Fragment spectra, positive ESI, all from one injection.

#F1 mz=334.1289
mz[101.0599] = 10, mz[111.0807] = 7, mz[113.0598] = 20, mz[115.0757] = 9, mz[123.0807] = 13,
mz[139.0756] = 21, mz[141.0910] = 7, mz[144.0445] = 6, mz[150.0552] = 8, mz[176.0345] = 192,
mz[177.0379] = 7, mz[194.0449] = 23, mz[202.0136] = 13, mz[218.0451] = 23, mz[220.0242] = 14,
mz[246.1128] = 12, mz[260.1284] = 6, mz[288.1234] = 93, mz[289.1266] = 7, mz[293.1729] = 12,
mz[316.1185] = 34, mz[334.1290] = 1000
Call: C17H20NO6+; most likely C17H19NO6 as [M+H]+. No structure assigned. Retention 4.3 min.
Assigned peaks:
101.0599: C5H9O2+
113.0598: C6H9O2+
115.0757: C6H11O2+
123.0807: C8H11O+
139.0756: C8H11O2+
150.0552: C8H8NO2+
176.0345: C9H6NO3+
194.0449: C9H8NO4+
218.0451: C11H8NO4+
220.0242: C10H6NO5+
246.1128: C14H16NO3+
288.1234: C16H18NO4+
316.1185: C17H18NO5+
334.1290: C17H20NO6+ precursor

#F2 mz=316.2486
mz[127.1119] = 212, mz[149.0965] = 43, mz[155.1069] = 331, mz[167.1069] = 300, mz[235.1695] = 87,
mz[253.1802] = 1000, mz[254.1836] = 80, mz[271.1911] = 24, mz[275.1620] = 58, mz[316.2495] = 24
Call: C17H34NO4+; most likely C17H30O4 as [M+NH4]+. No structure assigned. Retention 4.3 min.
Assigned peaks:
127.1119: C8H15O+
149.0965: C10H13O+
155.1069: C9H15O2+
167.1069: C10H15O2+
235.1695: C15H23O2+
253.1802: C15H25O3+
316.2495: C17H34NO4+ precursor

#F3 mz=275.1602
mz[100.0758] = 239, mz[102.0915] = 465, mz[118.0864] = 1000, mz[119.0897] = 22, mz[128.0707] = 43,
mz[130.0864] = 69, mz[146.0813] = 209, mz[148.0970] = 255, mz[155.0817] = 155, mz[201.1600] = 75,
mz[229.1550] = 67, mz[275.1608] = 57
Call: Ion formula C12H23N2O5+; adduct and structure open. Retention 4.4 min.
Assigned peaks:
100.0758: C5H10NO+
102.0915: C5H12NO+
118.0864: C5H12NO2+
128.0707: C6H10NO2+
130.0864: C6H12NO2+
146.0813: C6H12NO3+
148.0970: C6H14NO3+
155.0817: C7H11N2O2+
201.1600: C10H21N2O2+
229.1550: C11H21N2O3+
275.1608: C12H23N2O5+ precursor

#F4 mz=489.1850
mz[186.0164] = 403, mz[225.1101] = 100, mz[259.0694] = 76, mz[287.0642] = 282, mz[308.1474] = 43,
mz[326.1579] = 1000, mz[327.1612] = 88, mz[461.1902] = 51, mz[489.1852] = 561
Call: Level 3: related to the [M+Na]+ ion of 2-ethyl-4-[(Z)-2-[(3-formamido-2-hydroxybenzoyl)amino]but-2-enoyl]oxy-3-(2-methylbutanoyloxy)pentanoic acid, CCC(=NC(=O)c1cccc(NC=O)c1O)C(=O)OC(C)C(OC(=O)C(C)CC)C(CC)C(=O)O, with -C2H2 (-26.0157 Da). 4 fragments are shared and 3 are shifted. So [M+Na]+ of C22H30N2O9. Treat the relationship as a lead only. Retention 4.4 min.
Assigned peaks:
186.0164: C8H5NNaO3+
225.1101: C10H18NaO4+
287.0642: C12H12N2NaO5+
326.1579: C14H25NNaO6+
489.1852: C22H30N2NaO9+ precursor

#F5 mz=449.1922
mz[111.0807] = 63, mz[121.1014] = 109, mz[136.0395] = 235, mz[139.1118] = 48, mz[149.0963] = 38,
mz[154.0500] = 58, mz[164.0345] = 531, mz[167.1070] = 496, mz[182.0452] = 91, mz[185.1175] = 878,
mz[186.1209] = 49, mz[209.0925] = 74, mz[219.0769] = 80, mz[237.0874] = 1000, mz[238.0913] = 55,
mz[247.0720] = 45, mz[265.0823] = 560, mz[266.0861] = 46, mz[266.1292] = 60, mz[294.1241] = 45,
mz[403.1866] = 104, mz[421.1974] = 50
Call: C22H29N2O8+; most likely C22H28N2O8 as [M+H]+. No structure assigned. Class: Benzene and substituted derivatives. Retention 4.4 min.
Assigned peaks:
111.0807: C7H11O+
121.1014: C9H13+
136.0395: C7H6NO2+
139.1118: C9H15O+
154.0500: C7H8NO3+
164.0345: C8H6NO3+
167.1070: C10H15O2+
182.0452: C8H8NO4+
185.1175: C10H17O3+
209.0925: C10H13N2O3+
219.0769: C11H11N2O3+
237.0874: C11H13N2O4+
247.0720: C12H11N2O4+
265.0823: C12H13N2O5+
403.1866: C21H27N2O6+
421.1974: C21H29N2O7+

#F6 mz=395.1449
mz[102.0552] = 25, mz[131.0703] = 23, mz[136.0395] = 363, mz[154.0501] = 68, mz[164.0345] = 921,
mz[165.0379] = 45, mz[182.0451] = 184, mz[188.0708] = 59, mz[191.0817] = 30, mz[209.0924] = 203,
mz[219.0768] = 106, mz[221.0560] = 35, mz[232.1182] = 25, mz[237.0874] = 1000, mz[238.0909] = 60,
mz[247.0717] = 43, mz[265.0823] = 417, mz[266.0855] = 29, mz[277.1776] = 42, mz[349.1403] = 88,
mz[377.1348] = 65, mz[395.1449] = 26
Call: C18H23N2O8+; most likely C18H22N2O8 as [M+H]+. No structure assigned. Class: Benzene and substituted derivatives. Retention 4.4 min.
Candidates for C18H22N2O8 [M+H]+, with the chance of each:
CC1OC(=O)C(C)C(O)C(C)OC(=O)C1NC(=O)c1cccc(NC=O)c1O (48%)
CCC1C(=O)OC(C)C(NC(=O)c2cccc(NC=O)c2O)C(=O)OCC1O (in silico) (4%)
not listed (48%)
Assigned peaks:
136.0395: C7H6NO2+
154.0501: C7H8NO3+
164.0345: C8H6NO3+
182.0451: C8H8NO4+
188.0708: C11H10NO2+
209.0924: C10H13N2O3+
219.0768: C11H11N2O3+
237.0874: C11H13N2O4+
247.0717: C12H11N2O4+
265.0823: C12H13N2O5+
349.1403: C17H21N2O6+
377.1348: C18H21N2O7+
395.1449: C18H23N2O8+ precursor

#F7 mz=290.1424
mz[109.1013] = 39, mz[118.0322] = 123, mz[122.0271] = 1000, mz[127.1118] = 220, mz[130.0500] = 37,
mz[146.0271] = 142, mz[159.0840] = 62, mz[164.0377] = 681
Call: C13H24NO4S+; most likely C13H23NO4S as [M+H]+. No structure assigned. Class: Carboxylic acids and derivatives. Retention 4.4 min.
Assigned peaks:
118.0322: C4H8NOS+
122.0271: C3H8NO2S+
127.1118: C8H15O+
146.0271: C5H8NO2S+
159.0840: C8H15OS+
164.0377: C5H10NO3S+

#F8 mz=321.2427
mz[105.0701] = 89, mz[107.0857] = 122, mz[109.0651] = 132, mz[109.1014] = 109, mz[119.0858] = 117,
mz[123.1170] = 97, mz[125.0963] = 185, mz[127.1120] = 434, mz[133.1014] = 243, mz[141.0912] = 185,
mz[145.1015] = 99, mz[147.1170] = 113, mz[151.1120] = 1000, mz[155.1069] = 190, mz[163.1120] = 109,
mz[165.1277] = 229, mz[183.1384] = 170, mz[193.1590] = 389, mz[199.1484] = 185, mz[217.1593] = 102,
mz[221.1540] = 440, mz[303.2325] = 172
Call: Ion formula C20H33O3+; adduct and structure open. Retention 4.5 min.
Assigned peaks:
105.0701: C8H9+
107.0857: C8H11+
109.0651: C7H9O+
109.1014: C8H13+
119.0858: C9H11+
123.1170: C9H15+
125.0963: C8H13O+
127.1120: C8H15O+
133.1014: C10H13+
141.0912: C8H13O2+
145.1015: C11H13+
147.1170: C11H15+
151.1120: C10H15O+
155.1069: C9H15O2+
163.1120: C11H15O+
165.1277: C11H17O+
183.1384: C11H19O2+
193.1590: C13H21O+
217.1593: C15H21O+
221.1540: C14H21O2+
303.2325: C20H31O2+

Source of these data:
Organism: Streptomyces sp.
Mass spectrometer: Q Exactive
Preparation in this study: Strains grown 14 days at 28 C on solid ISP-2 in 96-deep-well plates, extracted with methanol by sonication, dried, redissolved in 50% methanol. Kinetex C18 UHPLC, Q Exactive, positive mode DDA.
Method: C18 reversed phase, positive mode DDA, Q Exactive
Time: 14 days
Medium: ISP-2 agar
Material: culture extract
Extract: methanol
Dataset: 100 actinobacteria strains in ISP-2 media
